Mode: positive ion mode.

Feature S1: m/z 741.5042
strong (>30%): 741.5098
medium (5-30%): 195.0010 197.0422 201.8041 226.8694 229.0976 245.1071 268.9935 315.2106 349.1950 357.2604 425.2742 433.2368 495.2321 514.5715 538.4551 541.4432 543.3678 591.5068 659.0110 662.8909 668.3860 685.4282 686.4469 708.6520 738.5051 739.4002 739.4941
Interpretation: Unassigned. It comes off at 625 s.

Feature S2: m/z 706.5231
strong (>30%): 688.5159 [C41H70NO7+ (H2O lost)] 706.5253 [C41H72NO8+ precursor]
medium (5-30%): 95.0870 114.0555 [C5H8NO2+] 126.0577 144.0640 [C6H10NO3+] 162.0740 180.0831 204.0853 [C8H14NO5+] 222.0926 [C15H12NO+] 243.2093 [C18H27+] 245.2322 282.2747 563.4991 [C36H67O4+] 564.4974 [C35H66NO4+] 670.5168 689.5190
weak (<5%): 125.0582 [C7H9O2+] 145.1060 149.1087 208.1537 [C9H22NO4+] 217.1816 237.1161 310.1774 355.0358 453.2132 485.3182 622.0222
Interpretation: Likely formula C41H71NO8 ([M+H]+, ion C41H72NO8+). It comes off at 432 s.
Structure candidates for C41H71NO8 [M+H]+, most likely first: CC(CCC(O)C(O)C(O)COC1C(N)C(O)C(O)C1(O)CO)C1CCC2(C)C1CCC1(C)C2C=CC2C3(C)CCCC(C)(C)C3CCC21C (in silico): 8%; CC(CCC(=O)C(O)C(O)COC1OC(CO)C(O)C(O)C1N)C1CCC2(C)C1CCC1(C)C2CCC2C3(C)CCCC(C)(C)C3CCC21C: 3%; something else: 89%

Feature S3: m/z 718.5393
strong (>30%): 577.5198 [C37H69O4+]
medium (5-30%): 98.1025 149.1320 [C11H17+] 155.0074 194.9997 211.2036 [C14H27O+] 216.9206 237.2261 240.2332 [C15H30NO+] 265.2497 266.2483 [C17H32NO+] 282.2758 298.2941 308.2921 [C20H38NO+] 325.2664 454.1886 540.1747 578.5129 [C36H68NO4+] 579.5190 581.2920 715.5716
weak (<5%): 134.1065 163.0451 313.2687 516.9020 533.3345 575.4589 [C36H64O3P+] 627.7953
Interpretation: PE 34:1, C39H76NO8P, [M+H]+; phosphatidylethanolamine by its class-specific fragments. It comes off at 732 s.

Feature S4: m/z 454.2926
strong (>30%): 313.2719 [C19H37O3+] 353.2473
medium (5-30%): 121.0635 [C8H9O+] 143.0904 157.1025 160.1193 171.1745 [C11H23O+] 203.1417 [C14H19O+] 212.9999 216.0663 232.0919 239.2341 241.0763 251.9400 255.1383 257.2563 266.0648 273.0782 282.2688 284.9442 290.1016 314.2873 315.2818 363.2894 383.2368 [C21H36O4P+ (H9NO3 lost)] 409.1960 416.1260 438.2807
Interpretation: Level 3: LPE 16:0 | C21H44NO7P | [M+H]+. The spectrum gives chain length, not branching or attachment site. It comes off at 353 s.

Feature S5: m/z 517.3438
strong (>30%): 307.1077 [C16H20O4P+] 363.1681 [C20H28O4P+]
medium (5-30%): 119.0854 [C9H11+] 143.0621 151.0968 181.0515 250.9960 251.0428 252.0573 252.0659 295.1415 296.1570 308.1154 308.2863 309.1154 340.3614 347.2636 364.1772 365.1750 407.2351 [C23H36O4P+] 419.2343 [C24H36O4P+ (C7H14 lost)] 515.3596
weak (<5%): 191.1048 281.1726 307.0653 378.1787 479.3421 515.4321
Interpretation: Likely formula C31H49O4P ([M+H]+, ion C31H50O4P+). Class: Organic phosphoric acids and derivatives. It comes off at 535 s.
Structure candidates for C31H49O4P [M+H]+, most likely first: CC(C)OP(=O)(Oc1ccc(C(C)(C)C)cc1C(C)(C)C)Oc1ccc(C(C)(C)C)cc1C(C)(C)C (in silico): 14%; CCCOP(=O)(Oc1ccc(C(C)(C)C)cc1C(C)(C)C)Oc1ccc(C(C)(C)C)cc1C(C)(C)C (in silico): 6%; something else: 80%

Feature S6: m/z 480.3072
strong (>30%): 339.2861 [C21H39O3+]
medium (5-30%): 95.0839 [C7H11+] 98.9831 [H4O4P+] 107.0823 124.0129 149.1322 [C11H17+] 308.2923 [C20H38NO+] 309.2977 340.2906
weak (<5%): 97.0953 109.0999 [C8H13+] 122.1014 136.1093 143.0846 151.1452 155.0085 165.1618 173.0187 179.0695 245.2240 266.2653 280.0854 288.0422 341.2272 342.2994 369.8179 419.1664
Interpretation: Fragments are those of a lysophosphatidylethanolamine. Mass fits LPE 18:1, C23H46NO7P, as [M+H]+. It comes off at 366 s.

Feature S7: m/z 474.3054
strong (>30%): 101.0569 111.0407 129.0530 [C6H9O3+] 211.1317 [C12H19O3+] 229.1428 [C12H21O4+]
medium (5-30%): 112.0424 127.0741 [C7H11O2+] 129.0903 [C7H13O2+] 141.0897 [C8H13O2+] 147.0620 175.0726 175.1085 212.1357 221.0804 [C12H13O4+] 230.1450 239.0910 [C12H15O5+] 329.2419 339.1878 357.2047 [C22H29O4+] 358.1914 413.1508 439.2694 [C24H39O7+ (H2O + NH3 lost)] 457.2764 [C24H41O8+ (NH3 lost)] 458.2850
weak (<5%): 176.0873 193.1151 285.1051 421.2558 [C24H37O6+ (2 H2O + NH3 lost)]
Interpretation: Likely formula C24H40O8 ([M+NH4]+, ion C24H44NO8+). It comes off at 378 s.
Structure candidates for C24H40O8 [M+NH4]+, most likely first: O=C1CCCCC(=O)OCCCCCCOC(=O)CCCCC(=O)OCCCCCCO1 (in silico): 21%; something else: 79%

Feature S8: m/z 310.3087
strong (>30%): 228.2301 [C14H30NO+ (C6H10 lost)]
medium (5-30%): 229.2336 310.3076 [C20H40NO+ precursor]
Interpretation: Likely formula C20H39NO ([M+H]+, ion C20H40NO+). It comes off at 467 s.
Structure candidates for C20H39NO [M+H]+, most likely first: N-cyclohexyltetradecanamide, CCCCCCCCCCCCCC(=O)NC1CCCCC1: 46%; something else: 54%

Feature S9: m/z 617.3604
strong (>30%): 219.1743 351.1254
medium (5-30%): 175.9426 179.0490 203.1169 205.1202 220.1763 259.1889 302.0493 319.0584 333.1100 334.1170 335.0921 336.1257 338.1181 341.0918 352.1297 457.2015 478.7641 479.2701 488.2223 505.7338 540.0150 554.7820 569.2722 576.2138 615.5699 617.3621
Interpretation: No annotation. It comes off at 590 s.

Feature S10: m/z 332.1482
strong (>30%): 149.0582 [C9H9O2+ (piece *CCOC(=O)c1ccccc1)]
medium (5-30%): 105.0313 150.0640
weak (<5%): 143.0941 299.9729
Interpretation: [M+NH4]+ of C18H18O5: Diethylene glycol dibenzoate, O=C(OCCOCCOC(=O)c1ccccc1)c1ccccc1. Class: Benzene and substituted derivatives. It comes off at 339 s.
Structure candidates for C18H18O5 [M+NH4]+, most likely first: Diethylene glycol dibenzoate, O=C(OCCOCCOC(=O)c1ccccc1)c1ccccc1: 97%; something else: 3%

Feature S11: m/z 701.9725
strong (>30%): 644.0048 [C20H23BrNO18+ (FK lost)]
medium (5-30%): 243.9336 [CH3KNO11+] 317.0800 382.0353 461.0030 475.9805 509.3332 526.7950 534.7376 539.9396 542.8507 558.7899 560.9996 602.0076 619.9769 621.9835 644.1120 645.0022 645.7186 660.0045
weak (<5%): 647.9119
Interpretation: Ion C20H23BrFKNO18+; neutral C20H23BrFNO18, RDBE 9; structure open. It comes off at 89 s.

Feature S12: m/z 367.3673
strong (>30%): 350.3398 [C23H44NO+ (NH3 lost)] 367.3675 [C23H47N2O+ precursor]
medium (5-30%): 95.0815 97.0989 98.9563 103.1081 103.1229 [C5H15N2+] 109.0609 121.0818 123.1195 135.1140 139.1133 142.1178 152.1544 156.0894 163.1436 188.8202 196.1679 [C12H22NO+] 284.2933 [C18H38NO+ (C5H9N lost)] 328.1849 350.4124 351.3459 365.1339
weak (<5%): 137.1322 [C10H17+] 252.2642 258.9713 280.2543 351.3883
Interpretation: Likely formula C23H46N2O ([M+H]+, ion C23H47N2O+). Class: Fatty Acyls. It comes off at 381 s.

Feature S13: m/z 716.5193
strong (>30%): 575.5021 [C37H67O4+] 576.5078 577.5146 [C37H69O4+]
medium (5-30%): 95.0836 127.1129 133.0655 [C9H9O+] 135.1174 [C10H15+] 151.1476 [C11H19+] 194.9957 237.2126 265.2542 [C18H33O+] 281.2710 282.2721 288.1692 [C14H27NO3P+] 306.1725 308.2961 [C20H38NO+] 309.7054 578.5129 [C36H68NO4+] 602.4879 [C34H69NO5P+]
weak (<5%): 111.1161 [C8H15+] 123.1106 145.8090 164.0052 268.2679 523.2870 523.4797 543.3690 663.0686
Interpretation: Level 3: PE 34:2 | C39H74NO8P | [M+H]+. It comes off at 466 s.

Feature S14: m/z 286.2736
strong (>30%): 240.2661 [C16H34N+ (CH2O2 lost)]
medium (5-30%): 163.0818 184.9409 186.8265 187.0640 188.8274 204.8892 208.9332 218.9528 238.8747 240.9156 241.2469 284.2936
weak (<5%): 130.8817 244.1678
Interpretation: The ion is C17H36NO2+. It comes off at 347 s.

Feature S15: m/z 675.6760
strong (>30%): 338.3387 [C22H44NO+]
medium (5-30%): 256.2643 [C16H34NO+] 339.3438
weak (<5%): 257.2672
Interpretation: The ion is C44H87N2O2+. It comes off at 500 s.

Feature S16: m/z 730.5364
strong (>30%): 197.0773 366.3674 589.5196 [C38H69O4+] 590.5220 591.5334 [C38H71O4+] 730.5256
medium (5-30%): 98.1025 117.0656 121.0986 132.0868 149.1305 171.1404 175.0737 [C11H11O2+] 189.1558 198.0548 [C12H8NO2+] 245.1129 [C8H22O6P+] 247.0961 [C14H15O4+] 247.2411 [C18H31+] 256.2516 261.2485 265.2498 [C18H33O+] 266.2537 310.1304 381.2905 393.3192 484.3567 [C27H51NO4P+] 625.4729 728.5063
Interpretation: Fragments are those of a phosphatidylethanolamine. Mass fits PE 35:2, C40H76NO8P, as [M+H]+. It comes off at 536 s.

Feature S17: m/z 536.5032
strong (>30%): 226.2522 [C15H32N+] 252.2668 [C17H34N+]
medium (5-30%): 227.2548 253.2701 272.2573 [C16H34NO2+] 298.2708 [C18H36NO2+]
weak (<5%): 299.2774
Interpretation: The ion is C34H66NO3+. It comes off at 599 s.
Structure candidates for C34H65NO3 [M+H]+, most likely first: 2-(hexadecanoylamino)octadec-4-enoic acid, CCCCCCCCCCCCCC=CCC(NC(=O)CCCCCCCCCCCCCCC)C(=O)O: 28%; N-[(1E,3E)-1,2-dihydroxyoctadeca-1,3-dienyl]hexadecanamide, CCCCCCCCCCCCCCC=CC(O)=C(O)NC(=O)CCCCCCCCCCCCCCC: 4%; CCCCCCCCC=CCCCCCCCC(=O)NC(CCCCCCCCCCCCCC)C(=O)O (in silico): 3%; something else: 65%

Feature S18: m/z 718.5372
strong (>30%): 195.0020 575.5089 577.5196 [C37H69O4+] 578.5219
medium (5-30%): 95.0829 108.0852 109.0996 [C8H13+] 126.1334 131.0785 140.0659 172.0305 239.2408 265.2387 281.1515 313.2823 334.1702 366.0142 422.9335 495.2869 500.2456 524.4604 546.4681 571.3155 576.5037 591.2429 623.0527 715.3171 715.4401
Interpretation: Lipid: PE 34:1 (C39H76NO8P, [M+H]+). Only the total of carbons and double bonds is known. It comes off at 443 s.

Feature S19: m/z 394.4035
strong (>30%): 312.3236 [C20H42NO+ (C6H10 lost)] 394.4031 [C26H52NO+ precursor]
medium (5-30%): 313.3278
Interpretation: Likely formula C26H51NO ([M+H]+, ion C26H52NO+). Class: Fatty Acyls. It comes off at 559 s.
Structure candidates for C26H51NO [M+H]+, most likely first: CCCCCCCCCCCCCCCCCCCC(=O)NC1CCCCC1 (in silico): 17%; something else: 83%

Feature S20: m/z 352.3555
strong (>30%): 270.2769 [C17H36NO+ (C6H10 lost)]
medium (5-30%): 271.2812 352.3554 [C23H46NO+ precursor]
Interpretation: Likely formula C23H45NO ([M+H]+, ion C23H46NO+). It comes off at 514 s.
Structure candidates for C23H45NO [M+H]+, most likely first: N-cyclohexylheptadecanamide, CCCCCCCCCCCCCCCCC(=O)NC1CCCCC1: 25%; CCCCCCCCCCCCCCCC(=O)N(C)C1CCCCC1 (in silico): 4%; something else: 71%

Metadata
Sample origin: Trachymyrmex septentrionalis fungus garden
Mass spectrometer: maXis
Material: fungus garden
Method: C18 UHPLC, maXis Q-TOF ESI
Extract: DCM:MeOH 2:1
Title: 20180213 NSF FGA metadata MassIVE
